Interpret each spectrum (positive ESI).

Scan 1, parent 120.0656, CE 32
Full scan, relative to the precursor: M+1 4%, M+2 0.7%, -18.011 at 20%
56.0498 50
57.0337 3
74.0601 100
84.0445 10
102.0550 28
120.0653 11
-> Ion formula C4H10NO3+; adduct and structure open. Estimated probability 1.00. RT 39 s.
Annotated peaks: m/z 56.0498 C3H6N+ loss of CH2O2 + H2O; m/z 74.0601 C3H8NO+ loss of CH2O2; m/z 84.0445 C4H6NO+ loss of 2 H2O; m/z 102.0550 C4H8NO2+ loss of H2O; m/z 120.0653 C4H10NO3+ (precursor)

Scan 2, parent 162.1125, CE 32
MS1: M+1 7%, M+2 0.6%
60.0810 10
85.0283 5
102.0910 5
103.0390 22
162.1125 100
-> Ion formula C7H16NO3+; adduct and structure open. Estimated probability 1.00. RT 39 s.
Annotated peaks: m/z 60.0810 C3H10N+; m/z 85.0283 C4H5O2+ loss of C3H11NO; m/z 102.0910 C5H12NO+ loss of C2H4O2; m/z 103.0390 C4H7O3+ loss of C3H9N; m/z 162.1125 C7H16NO3+ (precursor)

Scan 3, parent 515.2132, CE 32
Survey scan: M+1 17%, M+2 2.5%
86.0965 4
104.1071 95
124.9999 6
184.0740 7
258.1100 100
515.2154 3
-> Ion formula C16H41N2O12P2+; adduct and structure open. Estimated probability 0.96. RT 39 s.
Annotated peaks: m/z 104.1071 C5H14NO+; m/z 124.9999 C2H6O4P+; m/z 184.0740 C5H15NO4P+; m/z 258.1100 C8H21NO6P+; m/z 515.2154 C16H41N2O12P2+ (precursor)

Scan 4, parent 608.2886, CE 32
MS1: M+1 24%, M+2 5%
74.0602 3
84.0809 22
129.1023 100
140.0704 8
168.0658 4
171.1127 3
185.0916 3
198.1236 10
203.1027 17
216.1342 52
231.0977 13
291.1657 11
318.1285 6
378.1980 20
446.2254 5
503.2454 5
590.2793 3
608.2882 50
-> Likely formula C23H41N7O12 ([M+H]+, ion C23H42N7O12+). Estimated probability 0.99. RT 39 s.
Annotated peaks: m/z 84.0809 C5H10N+; m/z 129.1023 C6H13N2O+; m/z 140.0704 C7H10NO2+; m/z 168.0658 C8H10NO3+; m/z 198.1236 C9H16N3O2+; m/z 203.1027 C8H15N2O4+; m/z 216.1342 C9H18N3O3+; m/z 231.0977 C9H15N2O5+; m/z 291.1657 C11H23N4O5+; m/z 378.1980 C14H28N5O7+; m/z 446.2254 C18H32N5O8+; m/z 503.2454 C20H35N6O9+; m/z 608.2882 C23H42N7O12+ (precursor)

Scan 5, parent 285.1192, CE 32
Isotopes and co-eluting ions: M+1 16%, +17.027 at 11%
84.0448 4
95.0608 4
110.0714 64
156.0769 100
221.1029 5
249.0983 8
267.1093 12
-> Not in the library, but it fragments like Ser-His (NC(CO)C(=O)NC(Cc1cnc[nH]1)C(=O)O) offset by +42.0106 = +C2H2O. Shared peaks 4, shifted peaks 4. That gives C11H16N4O5 ([M+H]+). Treat the relationship as a lead only. RT 39 s.
Annotated peaks: m/z 95.0608 C5H7N2+; m/z 110.0714 C5H8N3+; m/z 156.0769 C6H10N3O2+; m/z 221.1029 C10H13N4O2+ loss of CH2O2 + H2O; m/z 249.0983 C11H13N4O3+ loss of 2 H2O; m/z 267.1093 C11H15N4O4+ loss of H2O

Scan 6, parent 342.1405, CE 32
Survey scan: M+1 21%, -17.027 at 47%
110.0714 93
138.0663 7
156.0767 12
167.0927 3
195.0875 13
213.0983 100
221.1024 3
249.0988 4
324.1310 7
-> Likely formula C13H19N5O6 ([M+H]+, ion C13H20N5O6+). Estimated probability 1.00. RT 40 s.
Possible structures for C13H19N5O6 [M+H]+ (probability): NC(CCC(=O)NC(Cc1cnc[nH]1)C(=O)NCC(=O)O)C(=O)O (in silico), p=22%; none of these, p=78%
Annotated peaks: m/z 110.0714 C5H8N3+; m/z 138.0663 C6H8N3O+; m/z 156.0767 C6H10N3O2+; m/z 195.0875 C8H11N4O2+; m/z 213.0983 C8H13N4O3+; m/z 249.0988 C11H13N4O3+ loss of C2H7NO3; m/z 324.1310 C13H18N5O5+ loss of H2O

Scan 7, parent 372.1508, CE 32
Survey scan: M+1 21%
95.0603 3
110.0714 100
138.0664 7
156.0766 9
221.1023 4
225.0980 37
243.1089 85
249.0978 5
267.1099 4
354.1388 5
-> Likely formula C14H21N5O7 ([M+H]+, ion C14H22N5O7+). Estimated probability 0.99. RT 40 s.
Possible structures for C14H21N5O7 [M+H]+ (probability): NC(CCC(=O)NC(Cc1cnc[nH]1)C(=O)NC(CO)C(=O)O)C(=O)O (in silico), p=11%; NC(CCC(=O)NC(CO)C(=O)NC(Cc1cnc[nH]1)C(=O)O)C(=O)O (in silico), p=6%; none of these, p=83%
Annotated peaks: m/z 110.0714 C5H8N3+; m/z 138.0664 C6H8N3O+; m/z 156.0766 C6H10N3O2+; m/z 243.1089 C9H15N4O4+

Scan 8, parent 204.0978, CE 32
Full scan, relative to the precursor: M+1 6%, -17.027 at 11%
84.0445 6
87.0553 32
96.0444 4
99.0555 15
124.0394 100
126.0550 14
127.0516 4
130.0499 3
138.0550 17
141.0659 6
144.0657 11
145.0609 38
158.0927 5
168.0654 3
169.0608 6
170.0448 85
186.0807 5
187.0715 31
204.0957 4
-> Likely formula C7H13N3O4 ([M+H]+, ion C7H14N3O4+). Estimated probability 1.00. RT 40 s.
Possible structures for C7H13N3O4 [M+H]+ (probability): Asn-Ala, CC(NC(=O)C(N)CC(N)=O)C(=O)O, p=54%; none of these, p=46%
Annotated peaks: m/z 84.0445 C4H6NO+; m/z 87.0553 C3H7N2O+; m/z 99.0555 C4H7N2O+; m/z 124.0394 C6H6NO2+ loss of CH8N2O2; m/z 126.0550 C6H8NO2+ loss of CH6N2O2; m/z 141.0659 C6H9N2O2+ loss of CH5NO2; m/z 144.0657 C6H10NO3+ loss of CH4N2O; m/z 145.0609 C5H9N2O3+ loss of C2H5NO; m/z 158.0927 C6H12N3O2+ loss of CH2O2; m/z 169.0608 C7H9N2O3+ loss of H2O + NH3; m/z 187.0715 C7H11N2O4+ loss of NH3; m/z 204.0957 C7H14N3O4+ (precursor)

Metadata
Organism or sample type: Homo sapiens
MS platform: Thermo Q Exactive HF-X Orbitrap
Run details: clinical group: normal semen quality; material: seminal plasma; birth outcome: Not-live birth; seminal quality: NSQ; chromatography: Reversed phase; Acquity UPLC HSS T3 C18 (100 x 2.1mm, 1.8um)
Dataset: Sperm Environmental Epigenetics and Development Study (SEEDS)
